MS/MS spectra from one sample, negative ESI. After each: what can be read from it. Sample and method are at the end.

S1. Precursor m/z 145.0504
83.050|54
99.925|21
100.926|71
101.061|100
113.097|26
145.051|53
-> Ion formula C6H9O4-; adduct and structure open. Elutes at 19.5 min. Energy setting: 40.
Peak formulas, by exact mass: 83.050 C5H7O- loss of CH2O3; 101.061 C5H9O2- loss of CO2; 145.051 C6H9O4- (precursor)

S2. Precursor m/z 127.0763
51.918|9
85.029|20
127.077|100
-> Ion formula C7H11O2-; adduct and structure open. May be an in-source fragment. Elutes at 19.5 min. Energy setting: 40.
Peak formulas, by exact mass: 85.029 C4H5O2- loss of C3H6; 127.077 C7H11O2- (precursor)

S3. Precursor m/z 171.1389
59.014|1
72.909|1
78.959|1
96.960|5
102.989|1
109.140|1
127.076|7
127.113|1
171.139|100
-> Likely formula C10H20O2 ([M-H]-, ion C10H19O2-). Elutes at 19.5 min. Energy setting: 40.
Peak formulas, by exact mass: 59.014 C2H3O2- loss of C8H16; 127.076 C7H11O2- loss of C3H8; 127.113 C8H15O- loss of C2H4O; 171.139 C10H19O2- (precursor)

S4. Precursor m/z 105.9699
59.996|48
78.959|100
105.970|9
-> Ion formula CHNO3P-; adduct and structure open. Another ion of the same compound would help confirm this. Elutes at 19.6 min. Energy setting: 40.
Peak formulas, by exact mass: 78.959 O3P- loss of HCN; 105.970 CHNO3P- (precursor)

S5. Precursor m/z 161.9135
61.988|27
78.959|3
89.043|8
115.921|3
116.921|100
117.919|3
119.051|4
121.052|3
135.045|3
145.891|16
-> Unassigned. Elutes at 19.4 min. Energy setting: 40.

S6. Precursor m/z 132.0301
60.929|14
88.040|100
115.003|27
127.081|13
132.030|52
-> Ion formula C4H6NO4-; adduct and structure open. Likely class: Carboxylic acids and derivatives. Elutes at 19.6 min. Energy setting: 40.
Peak formulas, by exact mass: 88.040 C3H6NO2- loss of CO2; 115.003 C4H3O4- loss of NH3; 132.030 C4H6NO4- (precursor)

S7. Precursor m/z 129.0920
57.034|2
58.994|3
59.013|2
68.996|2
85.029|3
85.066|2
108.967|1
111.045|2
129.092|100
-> Likely formula C7H14O2 ([M-H]-, ion C7H13O2-). Elutes at 19.4 min. Energy setting: 40.
Structure candidates for C7H14O2 [M-H]-, most likely first: 3,4-dimethyl valeric acid, CC(C)C(C)CC(=O)O, p=0.04; 2-Ethyl-2-methylbutanoic acid, CCC(C)(CC)C(=O)O, p=0.04; 2,2-Dimethylpentanoic acid, CCCC(C)(C)C(=O)O, p=0.04; not listed, p=0.88
Peak formulas, by exact mass: 57.034 C3H5O- loss of C4H8O; 59.013 C2H3O2- loss of C5H10; 85.029 C4H5O2- loss of C3H8; 85.066 C5H9O- loss of C2H4O; 129.092 C7H13O2- (precursor)

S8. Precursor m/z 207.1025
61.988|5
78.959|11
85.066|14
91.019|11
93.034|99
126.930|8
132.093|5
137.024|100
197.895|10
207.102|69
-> Likely formula C12H16O3 ([M-H]-, ion C12H15O3-). Likely class: Benzene and substituted derivatives. Elutes at 19.5 min. Energy setting: 40.
Structure candidates for C12H16O3 [M-H]-, most likely first: Isoamyl salicylate, CC(C)CCOC(=O)c1ccccc1O, p=0.36; Amyl salicylate, CCCCCOC(=O)c1ccccc1O, p=0.21; 2-methylbutyl 2-hydroxybenzoate, CCC(C)COC(=O)c1ccccc1O, p=0.04; not listed, p=0.39
Peak formulas, by exact mass: 85.066 C5H9O- loss of C7H6O2; 93.034 C6H5O- loss of C6H10O2; 137.024 C7H5O3- loss of C5H10; 207.102 C12H15O3- (precursor)

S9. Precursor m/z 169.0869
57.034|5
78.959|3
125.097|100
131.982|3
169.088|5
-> Likely formula C9H14O3 ([M-H]-, ion C9H13O3-). Elutes at 19.6 min. Energy setting: 40.
Peak formulas, by exact mass: 57.034 C3H5O- loss of C6H8O2; 125.097 C8H13O- loss of CO2; 169.088 C9H13O3- (precursor)

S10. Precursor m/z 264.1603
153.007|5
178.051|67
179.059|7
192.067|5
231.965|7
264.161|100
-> Likely formula C15H23NO3 ([M-H]-, ion C15H22NO3-). Elutes at 19.6 min. Energy setting: 40.
Peak formulas, by exact mass: 178.051 C9H8NO3- loss of C6H14; 179.059 C9H9NO3-•; 192.067 C10H10NO3- loss of C5H12; 264.161 C15H22NO3- (precursor)

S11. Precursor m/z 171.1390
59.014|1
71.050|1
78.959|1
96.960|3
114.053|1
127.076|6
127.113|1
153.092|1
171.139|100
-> Likely formula C10H20O2 ([M-H]-, ion C10H19O2-). Elutes at 19.6 min. Energy setting: 40.
Peak formulas, by exact mass: 59.014 C2H3O2- loss of C8H16; 71.050 C4H7O- loss of C6H12O; 127.076 C7H11O2- loss of C3H8; 127.113 C8H15O- loss of C2H4O; 171.139 C10H19O2- (precursor)

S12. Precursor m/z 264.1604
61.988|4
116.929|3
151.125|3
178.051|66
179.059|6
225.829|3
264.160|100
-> Tentative composition C15H22NO3-. Elutes at 19.4 min. Energy setting: 40.
Peak formulas, by exact mass: 178.051 C9H8NO3- loss of C6H14; 264.160 C15H22NO3- (precursor)

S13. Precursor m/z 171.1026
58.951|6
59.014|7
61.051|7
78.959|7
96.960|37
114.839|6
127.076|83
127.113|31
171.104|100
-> Ion formula C9H15O3-; adduct and structure open. Elutes at 19.6 min. Energy setting: 40.
Peak formulas, by exact mass: 59.014 C2H3O2- loss of C7H12O; 127.076 C7H11O2- loss of C2H4O; 127.113 C8H15O- loss of CO2; 171.104 C9H15O3- (precursor)

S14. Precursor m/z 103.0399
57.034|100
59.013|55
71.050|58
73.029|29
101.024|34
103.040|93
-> Ion formula C4H7O3-; adduct and structure open. Elutes at 19.5 min. Energy setting: 40.
Peak formulas, by exact mass: 57.034 C3H5O- loss of CH2O2; 59.013 C2H3O2- loss of C2H4O; 73.029 C3H5O2- loss of CH2O; 103.040 C4H7O3- (precursor)

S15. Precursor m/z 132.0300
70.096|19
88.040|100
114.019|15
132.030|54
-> Ion formula C4H6NO4-; adduct and structure open. Elutes at 19.4 min. Energy setting: 40.
Peak formulas, by exact mass: 88.040 C3H6NO2- loss of CO2; 114.019 C4H4NO3- loss of H2O; 132.030 C4H6NO4- (precursor)

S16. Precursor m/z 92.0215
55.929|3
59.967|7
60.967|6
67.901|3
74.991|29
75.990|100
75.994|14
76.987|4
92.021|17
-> Unassigned. Elutes at 19.5 min. Energy setting: 40.

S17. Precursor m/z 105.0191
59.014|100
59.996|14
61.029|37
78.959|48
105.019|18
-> Ion formula C3H5O4-; adduct and structure open. Elutes at 19.5 min. Energy setting: 40.
Peak formulas, by exact mass: 59.014 C2H3O2- loss of CH2O2; 61.029 C2H5O2- loss of CO2; 105.019 C3H5O4- (precursor)

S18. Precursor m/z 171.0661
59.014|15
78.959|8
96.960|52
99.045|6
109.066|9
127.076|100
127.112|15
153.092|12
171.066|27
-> Ion formula C8H11O4-; adduct and structure open. Elutes at 19.5 min. Energy setting: 40.
Peak formulas, by exact mass: 59.014 C2H3O2- loss of C6H8O2; 99.045 C5H7O2- loss of C3H4O2; 109.066 C7H9O- loss of CH2O3; 127.076 C7H11O2- loss of CO2; 171.066 C8H11O4- (precursor)

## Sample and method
Acquired on: Thermo Q Exactive HF-X Orbitrap
Run type: pooled QC
Method: data-dependent MS/MS, negative mode
Sample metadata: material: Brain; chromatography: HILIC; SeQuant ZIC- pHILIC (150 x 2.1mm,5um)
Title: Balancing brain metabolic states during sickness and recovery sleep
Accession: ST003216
